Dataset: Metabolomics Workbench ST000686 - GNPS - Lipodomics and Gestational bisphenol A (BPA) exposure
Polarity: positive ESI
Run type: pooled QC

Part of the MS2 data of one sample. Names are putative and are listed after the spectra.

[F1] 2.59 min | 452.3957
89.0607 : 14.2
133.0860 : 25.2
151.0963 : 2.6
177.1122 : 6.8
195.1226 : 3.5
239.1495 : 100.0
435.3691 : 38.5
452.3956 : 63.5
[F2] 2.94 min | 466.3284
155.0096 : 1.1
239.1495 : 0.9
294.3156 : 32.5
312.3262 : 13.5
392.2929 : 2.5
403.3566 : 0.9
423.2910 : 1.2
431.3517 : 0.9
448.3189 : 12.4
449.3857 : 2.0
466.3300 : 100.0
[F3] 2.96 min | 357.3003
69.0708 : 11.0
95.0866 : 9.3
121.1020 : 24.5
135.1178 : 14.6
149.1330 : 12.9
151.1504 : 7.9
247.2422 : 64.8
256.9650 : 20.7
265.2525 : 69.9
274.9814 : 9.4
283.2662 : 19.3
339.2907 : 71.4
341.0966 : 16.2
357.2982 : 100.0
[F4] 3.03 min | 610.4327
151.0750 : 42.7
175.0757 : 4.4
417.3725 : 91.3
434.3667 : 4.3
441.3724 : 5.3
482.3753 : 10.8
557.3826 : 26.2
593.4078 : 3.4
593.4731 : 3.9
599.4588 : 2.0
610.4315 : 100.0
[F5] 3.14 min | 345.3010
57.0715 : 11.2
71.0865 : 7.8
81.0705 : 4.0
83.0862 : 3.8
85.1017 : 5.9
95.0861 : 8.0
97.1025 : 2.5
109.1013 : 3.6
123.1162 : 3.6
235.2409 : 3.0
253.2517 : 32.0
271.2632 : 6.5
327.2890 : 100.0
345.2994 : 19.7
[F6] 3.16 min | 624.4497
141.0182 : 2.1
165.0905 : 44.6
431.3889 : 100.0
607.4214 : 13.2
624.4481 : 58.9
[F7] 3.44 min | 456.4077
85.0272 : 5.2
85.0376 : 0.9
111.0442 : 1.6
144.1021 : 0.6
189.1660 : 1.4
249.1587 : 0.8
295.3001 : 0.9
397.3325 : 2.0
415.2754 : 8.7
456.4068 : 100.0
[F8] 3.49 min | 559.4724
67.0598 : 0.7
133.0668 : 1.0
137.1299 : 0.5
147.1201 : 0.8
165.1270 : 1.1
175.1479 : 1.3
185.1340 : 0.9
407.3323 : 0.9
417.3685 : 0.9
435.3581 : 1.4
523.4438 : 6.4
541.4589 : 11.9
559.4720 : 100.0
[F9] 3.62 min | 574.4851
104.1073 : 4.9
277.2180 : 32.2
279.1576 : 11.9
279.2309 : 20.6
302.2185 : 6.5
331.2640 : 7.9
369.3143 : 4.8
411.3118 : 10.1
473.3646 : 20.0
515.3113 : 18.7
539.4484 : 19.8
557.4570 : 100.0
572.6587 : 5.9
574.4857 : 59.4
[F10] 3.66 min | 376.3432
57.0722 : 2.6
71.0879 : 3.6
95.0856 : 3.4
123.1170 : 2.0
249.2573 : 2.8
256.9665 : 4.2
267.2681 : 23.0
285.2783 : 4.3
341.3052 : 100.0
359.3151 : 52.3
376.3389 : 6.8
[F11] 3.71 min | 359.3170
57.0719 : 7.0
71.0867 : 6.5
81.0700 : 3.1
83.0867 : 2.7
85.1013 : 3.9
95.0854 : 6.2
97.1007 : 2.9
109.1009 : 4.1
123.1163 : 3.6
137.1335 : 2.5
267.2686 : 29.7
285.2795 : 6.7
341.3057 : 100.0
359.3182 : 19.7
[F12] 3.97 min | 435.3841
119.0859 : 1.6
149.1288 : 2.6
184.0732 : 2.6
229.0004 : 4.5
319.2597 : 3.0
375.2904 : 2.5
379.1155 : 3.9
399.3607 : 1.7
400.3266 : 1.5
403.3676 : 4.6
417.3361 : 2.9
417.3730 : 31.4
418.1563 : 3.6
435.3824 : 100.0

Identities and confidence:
F1 (452.3957): Ion C24H54NO6+, likely [M+NH4]+ of C24H50O6; structure open. Class: Organooxygen compounds.
Ranked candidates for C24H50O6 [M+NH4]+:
- CCCCCCCCCCCCCCOCCOCCOCCOCCOCCO 0.43
- CCCCCCCCCCCCC(C)OCCOCCOCCOCCOCCO (in silico) 0.05
- none of these 0.52
Assigned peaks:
- 239.1495 = C10H23O6+
- 435.3691 = C24H51O6+ (NH3 lost)
- 452.3956 = precursor
F2 (466.3284): Ion C23H49NO6P+, likely [M+H]+ of C23H48NO6P; structure open.
Assigned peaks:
- 294.3156 = C20H40N+
- 312.3262 = C20H42NO+
- 392.2929 = C20H43NO4P+ (C3H6O2 lost)
- 448.3189 = C23H47NO5P+ (H2O lost)
- 466.3300 = precursor
F3 (357.3003): Level 3: C21H40O4 | [M+H]+ | MG 18:1 or isomer.
Assigned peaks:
- 69.0708 = C5H9+
- 95.0866 = C7H11+
- 121.1020 = C9H13+
- 135.1178 = C10H15+
- 149.1330 = C11H17+
- 247.2422 = C18H31+
- 265.2525 = C18H33O+ (C3H8O3 lost)
- 339.2907 = C21H39O3+ (H2O lost)
- 357.2982 = precursor
F4 (610.4327): Ion C34H60NO8+, likely [M+NH4]+ of C34H56O8; structure open.
Ranked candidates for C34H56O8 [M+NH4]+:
- Cc1c(OC2OC(C(=O)O)C(O)C(O)C2O)cc2c(c1C)OC(C)(CCCC(C)CCCC(C)CCCC(C)C)CC2 (in silico) 0.19
- none of these 0.81
Assigned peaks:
- 151.0750 = C9H11O2+
- 175.0757 = C11H11O2+
- 417.3725 = C28H49O2+
- 441.3724 = C30H49O2+
- 482.3753 = C32H50O3+•
- 557.3826 = C34H53O6+ (2 H2O + NH3 lost)
- 610.4315 = precursor
F5 (345.3010): The ion is C20H41O4+.
Assigned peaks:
- 71.0865 = C5H11+
- 85.1017 = C6H13+
- 95.0861 = C7H11+
- 253.2517 = C17H33O+ (C3H8O3 lost)
- 271.2632 = C17H35O2+ (C3H6O2 lost)
- 327.2890 = C20H39O3+ (H2O lost)
- 345.2994 = precursor
F6 (624.4497): Ion C35H62NO8+, likely [M+NH4]+ of C35H58O8; structure open.
Ranked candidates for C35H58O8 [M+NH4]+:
- Cc1c(C)c2c(c(C)c1OC1OC(C(=O)O)C(O)C(O)C1O)CCC(C)(CCCC(C)CCCC(C)CCCC(C)C)O2 (in silico) 0.23
- none of these 0.77
Assigned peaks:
- 165.0905 = C10H13O2+
- 431.3889 = C29H51O2+
- 607.4214 = C35H59O8+ (NH3 lost)
- 624.4481 = precursor
F7 (456.4077): Level 3: CAR 20:0 | C27H53NO4 | [M+H]+.
Assigned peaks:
- 111.0442 = C6H7O2+
- 144.1021 = C7H14NO2+
- 295.3001 = C20H39O+
- 397.3325 = C24H45O4+ (C3H9N lost)
- 456.4068 = precursor
F8 (559.4724): The ion is C36H63O4+.
Assigned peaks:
- 165.1270 = C11H17O+
- 175.1479 = C13H19+
- 185.1340 = C14H17+
- 541.4589 = C36H61O3+ (H2O lost)
- 559.4720 = precursor
F9 (574.4851): The ion is C36H64NO4+.
Assigned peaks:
- 277.2180 = C18H29O2+
- 279.1576 = C16H23O4+
- 279.2309 = C18H31O2+
- 331.2640 = C22H35O2+
- 369.3143 = C26H41O+
- 473.3646 = C30H49O4+
- 539.4484 = C36H59O3+ (H2O + NH3 lost)
- 557.4570 = C36H61O4+ (NH3 lost)
- 574.4857 = precursor
F10 (376.3432): Ion C21H46NO4+, likely [M+NH4]+ of C21H42O4; structure open.
Assigned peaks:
- 267.2681 = C18H35O+
- 285.2783 = C18H37O2+ (C3H9NO2 lost)
- 341.3052 = C21H41O3+ (H2O + NH3 lost)
- 359.3151 = C21H43O4+ (NH3 lost)
- 376.3389 = precursor
F11 (359.3170): C21H42O4, [M+H]+: MG 18:0 or an isomer (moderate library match). Possibly an in-source product of F10.
Assigned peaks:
- 71.0867 = C5H11+
- 81.0700 = C6H9+
- 83.0867 = C6H11+
- 85.1013 = C6H13+
- 95.0854 = C7H11+
- 97.1007 = C7H13+
- 109.1009 = C8H13+
- 123.1163 = C9H15+
- 137.1335 = C10H17+
- 267.2686 = C18H35O+ (C3H8O3 lost)
- 285.2795 = C18H37O2+ (C3H6O2 lost)
- 341.3057 = C21H41O3+ (H2O lost)
- 359.3182 = precursor
F12 (435.3841): The ion is C28H51O3+.
Ranked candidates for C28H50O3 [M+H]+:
- CCCCCC=CCC=CCCCCCCCC(O)CC1OC(=O)C1CCCCCC 0.21
- CCC(O)CCC(C)(C)C1CCC2(C)C(C(C)CCC=O)CCC2C1C(=O)C(C)CC 0.06
- CCCCCC=CCC=CCCCCCCCC(O)CC1(CCCCCC)CC(=O)O1 0.06
- none of these 0.67
Assigned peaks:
- 119.0859 = C9H11+
- 399.3607 = C28H47O+ (2 H2O lost)
- 417.3730 = C28H49O2+ (H2O lost)
- 435.3824 = precursor
